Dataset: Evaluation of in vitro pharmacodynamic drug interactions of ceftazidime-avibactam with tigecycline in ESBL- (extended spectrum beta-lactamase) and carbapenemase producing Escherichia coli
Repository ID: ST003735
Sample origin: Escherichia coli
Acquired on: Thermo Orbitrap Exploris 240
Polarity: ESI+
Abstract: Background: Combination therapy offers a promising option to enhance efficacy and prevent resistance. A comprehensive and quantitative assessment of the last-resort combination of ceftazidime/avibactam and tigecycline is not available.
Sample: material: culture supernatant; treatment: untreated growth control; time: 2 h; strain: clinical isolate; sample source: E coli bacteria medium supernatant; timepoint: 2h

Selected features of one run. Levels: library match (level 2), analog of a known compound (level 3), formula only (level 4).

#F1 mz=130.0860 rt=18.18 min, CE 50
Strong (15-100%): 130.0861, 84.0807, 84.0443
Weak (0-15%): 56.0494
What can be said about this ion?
Ion formula C6H12NO2+; adduct and structure open.
Peaks: 56.0494 C3H6N+ (loss of C3H6O2) | 84.0443 C4H6NO+ (loss of C2H6O) | 84.0807 C5H10N+ (loss of CH2O2) | 130.0861 C6H12NO2+ precursor

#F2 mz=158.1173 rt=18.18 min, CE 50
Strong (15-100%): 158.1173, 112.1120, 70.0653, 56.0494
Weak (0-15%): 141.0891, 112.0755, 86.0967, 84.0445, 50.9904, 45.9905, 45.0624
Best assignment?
Ion formula C8H16NO2+; adduct and structure open.
Peaks: 56.0494 C3H6N+ | 70.0653 C4H8N+ (loss of C4H8O2) | 84.0445 C4H6NO+ (loss of C4H10O) | 86.0967 C5H12N+ (loss of C3H4O2) | 112.0755 C6H10NO+ (loss of C2H6O) | 112.1120 C7H14N+ (loss of CH2O2) | 158.1173 C8H16NO2+ precursor

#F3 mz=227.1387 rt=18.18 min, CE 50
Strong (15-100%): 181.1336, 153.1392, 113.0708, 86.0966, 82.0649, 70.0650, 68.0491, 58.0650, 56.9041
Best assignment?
Likely formula C11H18N2O3 ([M+H]+, ion C11H19N2O3+).
Peaks: 58.0650 C3H8N+ | 68.0491 C4H6N+ | 70.0650 C4H8N+ | 82.0649 C5H8N+ | 86.0966 C5H12N+ | 113.0708 C5H9N2O+ | 153.1392 C9H17N2+ (loss of C2H2O3) | 181.1336 C10H17N2O+ (loss of CH2O2)
Chance of each structure for C11H18N2O3 [M+H]+: cyclo(L-Leu-L-4-Hyp), CC(C)CC1NC(=O)C2CC(O)CN2C1=O: 12% | CC(C)CC1NC(=O)C2C(O)CCN2C1=O: 10% | CCC(C)C1NC(=O)C2C(O)CCN2C1=O: 7% | CCC(C)C1NC(=O)C2CCC(O)N2C1=O: 4% | Staphyloamide A, CCC(C)C1NC(=O)C2(O)CCCN2C1=O: 4% | other: 63%

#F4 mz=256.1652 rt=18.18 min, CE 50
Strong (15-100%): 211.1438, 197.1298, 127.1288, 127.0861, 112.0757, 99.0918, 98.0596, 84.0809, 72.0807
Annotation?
Ion formula C12H22N3O3+; adduct and structure open.
Peaks: 72.0807 C4H10N+ | 84.0809 C5H10N+ | 98.0596 C5H8NO+ | 99.0918 C5H11N2+ | 112.0757 C6H10NO+ | 127.0861 C6H11N2O+ | 211.1438 C11H19N2O2+ (loss of CH3NO)

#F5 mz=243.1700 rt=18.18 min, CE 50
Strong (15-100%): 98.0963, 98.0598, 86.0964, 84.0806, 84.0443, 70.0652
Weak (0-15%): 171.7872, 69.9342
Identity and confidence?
Ion formula C12H23N2O3+; adduct and structure open.
Peaks: 70.0652 C4H8N+ | 84.0443 C4H6NO+ | 84.0806 C5H10N+ | 86.0964 C5H12N+ | 98.0598 C5H8NO+ | 98.0963 C6H12N+

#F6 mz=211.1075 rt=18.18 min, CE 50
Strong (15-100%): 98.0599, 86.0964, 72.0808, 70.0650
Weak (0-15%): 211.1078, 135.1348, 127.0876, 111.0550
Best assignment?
Ion formula C10H15N2O3+; adduct and structure open.
Peaks: 70.0650 C4H8N+ | 72.0808 C4H10N+ | 86.0964 C5H12N+ | 98.0599 C5H8NO+ | 111.0550 C5H7N2O+ | 211.1078 C10H15N2O3+ precursor
Chance of each structure for C10H14N2O3 [M+H]+: Cyclic-Pro-hyp, O=C1C2CC(O)CN2C(=O)C2CCCN12: 10% | other: 90%

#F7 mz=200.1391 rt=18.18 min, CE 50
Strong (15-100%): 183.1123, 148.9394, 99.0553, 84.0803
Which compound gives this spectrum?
Ion formula C9H18N3O2+; adduct and structure open.
Peaks: 84.0803 C5H10N+ | 99.0553 C4H7N2O+ | 183.1123 C9H15N2O2+ (loss of NH3)
Chance of each structure for C9H17N3O2 [M+H]+: 3-(4-aminobutyl)-6-methylpiperazine-2,5-dione, CC1NC(=O)C(CCCCN)NC1=O: 15% | other: 85%

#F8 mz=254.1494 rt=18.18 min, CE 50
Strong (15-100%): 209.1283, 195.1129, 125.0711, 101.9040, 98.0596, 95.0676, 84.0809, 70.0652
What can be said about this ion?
Ion formula C12H20N3O3+; adduct and structure open. Class: Carboxylic acids and derivatives.
Peaks: 70.0652 C4H8N+ | 84.0809 C5H10N+ | 98.0596 C5H8NO+ | 125.0711 C6H9N2O+ | 195.1129 C10H15N2O2+ (loss of C2H5NO) | 209.1283 C11H17N2O2+ (loss of CH3NO)

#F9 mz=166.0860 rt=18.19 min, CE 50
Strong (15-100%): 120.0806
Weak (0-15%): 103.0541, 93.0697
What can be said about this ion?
Level 2: Phenylalanine | C9H11NO2 | [M+H]+ | NC(Cc1ccccc1)C(=O)O.
Peaks: 93.0697 C7H9+ (loss of C2H3NO2) | 103.0541 C8H7+ (loss of CH5NO2) | 120.0806 C8H10N+ (loss of CH2O2)

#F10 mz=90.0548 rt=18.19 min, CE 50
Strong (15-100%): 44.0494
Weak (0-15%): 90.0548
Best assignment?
Ion formula C3H8NO2+; adduct and structure open.
Peaks: 44.0494 C2H6N+ (loss of CH2O2) | 90.0548 C3H8NO2+ precursor
Chance of each structure for C3H7NO2 [M+H]+: Alanine, CC(N)C(=O)O: 5% | beta-Alanine, NCCC(=O)O: 4% | Sarcosine, CNCC(=O)O: 4% | other: 87%

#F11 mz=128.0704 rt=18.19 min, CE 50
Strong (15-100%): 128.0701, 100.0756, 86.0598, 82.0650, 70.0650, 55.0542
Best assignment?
Likely formula C6H9NO2 ([M+H]+, ion C6H10NO2+).
Peaks: 55.0542 C4H7+ (loss of C2H3NO2) | 70.0650 C4H8N+ (loss of C2H2O2) | 82.0650 C5H8N+ (loss of CH2O2) | 86.0598 C4H8NO+ (loss of C2H2O) | 100.0756 C5H10NO+ (loss of CO) | 128.0701 C6H10NO2+ precursor

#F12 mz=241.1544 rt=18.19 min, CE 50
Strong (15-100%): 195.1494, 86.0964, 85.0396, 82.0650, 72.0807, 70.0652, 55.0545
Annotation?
Ion formula C12H21N2O3+; adduct and structure open.
Peaks: 55.0545 C4H7+ | 70.0652 C4H8N+ | 72.0807 C4H10N+ | 82.0650 C5H8N+ | 85.0396 C3H5N2O+ | 86.0964 C5H12N+ | 195.1494 C11H19N2O+ (loss of CH2O2)

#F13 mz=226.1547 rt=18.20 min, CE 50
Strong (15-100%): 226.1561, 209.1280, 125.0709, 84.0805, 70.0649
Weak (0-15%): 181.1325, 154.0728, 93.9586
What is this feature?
Likely formula C11H19N3O2 ([M+H]+, ion C11H20N3O2+).
Peaks: 70.0649 C4H8N+ | 84.0805 C5H10N+ | 125.0709 C6H9N2O+ | 154.0728 C7H10N2O2+• | 181.1325 C10H17N2O+ (loss of CH3NO) | 209.1280 C11H17N2O2+ (loss of NH3) | 226.1561 C11H20N3O2+ precursor
Chance of each structure for C11H19N3O2 [M+H]+: NCCCCC1NC(=O)C2CCCN2C1=O: 30% | other: 70%

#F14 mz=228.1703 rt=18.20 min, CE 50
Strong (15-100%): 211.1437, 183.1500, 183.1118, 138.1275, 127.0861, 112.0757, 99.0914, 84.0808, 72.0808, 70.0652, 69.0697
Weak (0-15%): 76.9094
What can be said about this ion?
Ion formula C11H22N3O2+; adduct and structure open.
Peaks: 69.0697 C5H9+ | 70.0652 C4H8N+ | 72.0808 C4H10N+ | 84.0808 C5H10N+ | 99.0914 C5H11N2+ | 112.0757 C6H10NO+ | 127.0861 C6H11N2O+ | 138.1275 C9H16N+ (loss of C2H6N2O2) | 183.1118 C9H15N2O2+ (loss of C2H7N) | 211.1437 C11H19N2O2+ (loss of NH3)

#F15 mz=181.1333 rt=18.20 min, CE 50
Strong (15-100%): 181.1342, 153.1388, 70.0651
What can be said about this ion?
Ion formula C10H17N2O+; adduct and structure open.
Peaks: 70.0651 C4H8N+ | 153.1388 C9H17N2+ (loss of CO) | 181.1342 C10H17N2O+ precursor

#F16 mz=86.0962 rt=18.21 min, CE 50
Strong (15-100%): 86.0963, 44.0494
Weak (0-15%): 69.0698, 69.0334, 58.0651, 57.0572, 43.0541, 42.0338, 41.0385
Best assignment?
Ion formula C5H12N+; adduct and structure open. May be an in-source fragment.
Peaks: 41.0385 C3H5+ (loss of C2H7N) | 42.0338 C2H4N+ (loss of C3H8) | 43.0541 C3H7+ (loss of C2H5N) | 44.0494 C2H6N+ (loss of C3H6) | 69.0698 C5H9+ (loss of NH3) | 86.0963 C5H12N+ precursor

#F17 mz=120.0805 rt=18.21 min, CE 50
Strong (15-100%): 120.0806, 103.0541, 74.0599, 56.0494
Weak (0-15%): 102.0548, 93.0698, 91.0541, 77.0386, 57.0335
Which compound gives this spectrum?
Ion formula C8H10N+; adduct and structure open. May be an in-source fragment.
Peaks: 56.0494 C3H6N+ (loss of C5H4) | 77.0386 C6H5+ (loss of C2H5N) | 91.0541 C7H7+ (loss of CH3N) | 93.0698 C7H9+ (loss of HCN) | 103.0541 C8H7+ (loss of NH3) | 120.0806 C8H10N+ precursor

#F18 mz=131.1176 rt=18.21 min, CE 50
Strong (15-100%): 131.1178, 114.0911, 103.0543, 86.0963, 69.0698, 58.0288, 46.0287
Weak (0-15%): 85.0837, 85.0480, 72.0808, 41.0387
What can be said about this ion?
Likely formula C6H14N2O ([M+H]+, ion C6H15N2O+).
Peaks: 41.0387 C3H5+ (loss of C3H10N2O) | 46.0287 CH4NO+ (loss of C5H11N) | 58.0288 C2H4NO+ (loss of C4H11N) | 69.0698 C5H9+ (loss of CH6N2O) | 72.0808 C4H10N+ (loss of C2H5NO) | 86.0963 C5H12N+ (loss of CH3NO) | 114.0911 C6H12NO+ (loss of NH3) | 131.1178 C6H15N2O+ precursor
Chance of each structure for C6H14N2O [M+H]+: N-(5-aminopentyl)formamide, NCCCCCNC=O: 45% | other: 55%

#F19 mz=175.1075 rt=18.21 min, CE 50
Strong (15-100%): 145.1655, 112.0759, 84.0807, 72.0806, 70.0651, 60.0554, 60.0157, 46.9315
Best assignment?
Ion formula C7H15N2O3+; adduct and structure open. Class: Carboxylic acids and derivatives.
Peaks: 70.0651 C4H8N+ | 72.0806 C4H10N+ | 84.0807 C5H10N+ (loss of C2H5NO3) | 112.0759 C6H10NO+ (loss of CH5NO2)
Chance of each structure for C7H14N2O3 [M+H]+: N-epsilon-Formyl-L-lysine, NC(CCCCNC=O)C(=O)O: 20% | other: 80%

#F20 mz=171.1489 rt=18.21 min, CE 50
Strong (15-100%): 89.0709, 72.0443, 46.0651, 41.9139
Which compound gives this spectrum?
Likely formula C9H18N2O ([M+H]+, ion C9H19N2O+). Class: Organic carbonic acids and derivatives.
Peaks: 46.0651 C2H8N+ | 72.0443 C3H6NO+ (loss of C6H13N) | 89.0709 C3H9N2O+ (loss of C6H10)
Chance of each structure for C9H18N2O [M+H]+: 3-Cyclohexyl-1,1-dimethylurea, CN(C)C(=O)NC1CCCCC1: 15% | other: 85%

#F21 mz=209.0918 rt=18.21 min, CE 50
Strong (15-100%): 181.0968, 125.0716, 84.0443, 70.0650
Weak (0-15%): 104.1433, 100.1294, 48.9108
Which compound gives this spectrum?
Ion formula C10H13N2O3+; adduct and structure open.
Peaks: 70.0650 C4H8N+ | 84.0443 C4H6NO+ | 125.0716 C6H9N2O+ (loss of C4H4O2) | 181.0968 C9H13N2O2+ (loss of CO)
Chance of each structure: 1,7-diazatricyclo[7.3.0.03,7]dodecane-2,6,8-trione, O=C1C2CCC(=O)N2C(=O)C2CCCN12 as [M+H]+: 21% | Cyclo(Pro-Glu), O=C(O)CCC1NC(=O)C2CCCN2C1=O as [M+H-H2O]+: 10% | PyroGlu-Pro, O=C1CCC(C(=O)N2CCCC2C(=O)O)N1 as [M+H-H2O]+: 6% | other: 63%

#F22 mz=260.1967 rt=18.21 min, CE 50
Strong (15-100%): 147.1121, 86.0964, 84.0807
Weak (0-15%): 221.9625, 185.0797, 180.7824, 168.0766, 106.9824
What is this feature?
Likely formula C12H25N3O3 ([M+H]+, ion C12H26N3O3+). Class: Carboxylic acids and derivatives.
Peaks: 84.0807 C5H10N+ | 86.0964 C5H12N+ | 147.1121 C6H15N2O2+

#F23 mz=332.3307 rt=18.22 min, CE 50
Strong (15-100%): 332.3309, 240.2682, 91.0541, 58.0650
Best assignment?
[M]+ of C23H42N: Benzyl-dimethyl-tetradecylammonium, CCCCCCCCCCCCCC[N+](C)(C)Cc1ccccc1, or an isomer much like it. Class: Benzene and substituted derivatives.
Peaks: 58.0650 C3H8N+ | 91.0541 C7H7+ | 240.2682 C16H34N+ (loss of C7H8) | 332.3309 C23H42N+ precursor
Chance of each structure for C23H42N [M]+: Benzyl-dimethyl-tetradecylammonium, CCCCCCCCCCCCCC[N+](C)(C)Cc1ccccc1: 97% | other: 3%

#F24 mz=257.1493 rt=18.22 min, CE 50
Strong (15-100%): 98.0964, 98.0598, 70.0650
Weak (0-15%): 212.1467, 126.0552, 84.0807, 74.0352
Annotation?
Likely formula C12H20N2O4 ([M+H]+, ion C12H21N2O4+).
Peaks: 70.0650 C4H8N+ | 84.0807 C5H10N+ | 98.0598 C5H8NO+ | 98.0964 C6H12N+ | 126.0552 C6H8NO2+
Chance of each structure for C12H20N2O4 [M+H]+: CCC(C)C(NC(=O)CN1CCCC1=O)C(=O)O: 10% | CC(C)CC(NC(=O)C1CCCN1C=O)C(=O)O (in silico): 6% | CCC(C)C(NC(=O)C1CCCN1C=O)C(=O)O (in silico): 5% | CC(C)CC(NC(=O)CN1CCCC1=O)C(=O)O: 3% | other: 76%

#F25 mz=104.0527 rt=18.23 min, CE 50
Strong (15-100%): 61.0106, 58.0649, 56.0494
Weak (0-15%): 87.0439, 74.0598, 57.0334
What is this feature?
Likely formula C4H9NS ([M+H]+, ion C4H10NS+).
Peaks: 56.0494 C3H6N+ (loss of CH4S) | 58.0649 C3H8N+ (loss of CH2S) | 61.0106 C2H5S+ (loss of C2H5N)
Chance of each structure for C4H9NS [M+H]+: CSCCC=N (in silico): 17% | 1-(methylsulfanylmethyl)aziridine, CSCN1CC1: 10% | N-(methylsulfanylmethyl)ethenamine, C=CNCSC: 5% | other: 68%

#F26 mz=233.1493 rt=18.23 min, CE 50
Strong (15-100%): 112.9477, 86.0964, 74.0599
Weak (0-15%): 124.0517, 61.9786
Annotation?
Likely formula C10H20N2O4 ([M+H]+, ion C10H21N2O4+).
Peaks: 74.0599 C3H8NO+ | 86.0964 C5H12N+ | 124.0517 C7H8O2+•

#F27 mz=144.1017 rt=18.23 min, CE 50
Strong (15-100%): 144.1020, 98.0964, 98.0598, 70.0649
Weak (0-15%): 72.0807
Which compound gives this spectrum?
Ion formula C7H14NO2+; adduct and structure open.
Peaks: 70.0649 C4H8N+ (loss of C3H6O2) | 72.0807 C4H10N+ (loss of C3H4O2) | 98.0598 C5H8NO+ (loss of C2H6O) | 98.0964 C6H12N+ (loss of CH2O2) | 144.1020 C7H14NO2+ precursor

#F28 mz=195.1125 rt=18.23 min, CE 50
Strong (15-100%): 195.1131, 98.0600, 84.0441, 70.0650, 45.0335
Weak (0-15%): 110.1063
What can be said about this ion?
Likely formula C10H14N2O2 ([M+H]+, ion C10H15N2O2+).
Peaks: 45.0335 C2H5O+ | 70.0650 C4H8N+ | 84.0441 C4H6NO+ | 98.0600 C5H8NO+ (loss of C5H7NO) | 195.1131 C10H15N2O2+ precursor
Chance of each structure for C10H14N2O2 [M+H]+: O=C1C2CCCN2C(=O)C2CCCN12: 22% | other: 78%

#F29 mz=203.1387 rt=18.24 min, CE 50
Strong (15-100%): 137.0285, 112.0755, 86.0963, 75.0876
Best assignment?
Ion formula C9H19N2O3+; adduct and structure open. Class: Carboxylic acids and derivatives.
Peaks: 86.0963 C5H12N+ | 112.0755 C6H10NO+ (loss of C3H9NO2)
Chance of each structure for C9H18N2O3 [M+H]+: Leu-ala, CC(C)CC(N)C(=O)NC(C)C(=O)O: 11% | Ala-Ile, CCC(C)C(NC(=O)C(C)N)C(=O)O: 3% | Ala-Leu, CC(C)CC(NC(=O)C(C)N)C(=O)O: 3% | other: 83%
